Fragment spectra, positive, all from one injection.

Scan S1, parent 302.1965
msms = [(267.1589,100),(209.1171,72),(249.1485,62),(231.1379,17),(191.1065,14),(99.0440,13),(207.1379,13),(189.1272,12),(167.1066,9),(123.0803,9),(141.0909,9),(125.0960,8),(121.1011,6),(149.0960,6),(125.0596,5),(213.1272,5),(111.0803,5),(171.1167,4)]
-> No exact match. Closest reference: Cyperanic acid, C=C(C(=O)O)C1CCC2(C)CCC(O)C2(C(C)=O)C1 ([M+NH4]+ 284.1856), shifted by +18.0106 (+H2O). That gives C15H28NO5+. Treat the relationship as a lead only. Retention time: 5.5 min.
Peak formulas, by exact mass: 111.0803 C7H11O+ (C8H17NO4 lost); 125.0960 C8H13O+ (C7H15NO4 lost); 189.1272 C13H17O+ (C2H11NO4 lost); 191.1065 C12H15O2+ (C3H13NO3 lost); 207.1379 C13H19O2+ (C2H9NO3 lost); 209.1171 C12H17O3+ (C3H11NO2 lost); 213.1272 C15H17O+ (H11NO4 lost); 231.1379 C15H19O2+ (H9NO3 lost); 249.1485 C15H21O3+ (2 H2O + NH3 lost); 267.1589 C15H23O4+ (H2O + NH3 lost)

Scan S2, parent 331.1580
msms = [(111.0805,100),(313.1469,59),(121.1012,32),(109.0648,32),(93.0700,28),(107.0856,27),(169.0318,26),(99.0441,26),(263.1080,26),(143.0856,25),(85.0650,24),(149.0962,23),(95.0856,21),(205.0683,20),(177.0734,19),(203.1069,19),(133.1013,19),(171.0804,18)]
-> No confident match or formula. Retention time: 5.3 min.

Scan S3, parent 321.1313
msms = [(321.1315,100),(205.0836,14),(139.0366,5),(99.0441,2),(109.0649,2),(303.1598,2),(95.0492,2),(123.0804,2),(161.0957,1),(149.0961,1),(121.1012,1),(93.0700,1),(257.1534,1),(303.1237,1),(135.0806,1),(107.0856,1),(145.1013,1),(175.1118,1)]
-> Likely formula C15H22O6 ([M+Na]+, ion C15H22NaO6+). Retention time: 5.3 min.
Peak formulas, by exact mass: 93.0700 C7H9+; 95.0492 C6H7O+; 99.0441 C5H7O2+; 107.0856 C8H11+; 109.0649 C7H9O+; 139.0366 C5H8NaO3+ (C10H14O3 lost); 161.0957 C11H13O+ (C4H9NaO5 lost); 175.1118 C12H15O+ (C3H7NaO5 lost); 205.0836 C10H14NaO3+ (C5H8O3 lost); 321.1315 C15H22NaO6+ precursor

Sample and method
Source given for the study: environmental samples
Mass spectrometer: Q Exactive
Preparation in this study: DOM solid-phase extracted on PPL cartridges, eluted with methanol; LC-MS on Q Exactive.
Sample: setting: water depth 150 m; material: seawater dissolved organic matter (PPL extract); extract: PPL solid-phase extraction, methanol
Title: DOM - Patagonia Fjord
Tags: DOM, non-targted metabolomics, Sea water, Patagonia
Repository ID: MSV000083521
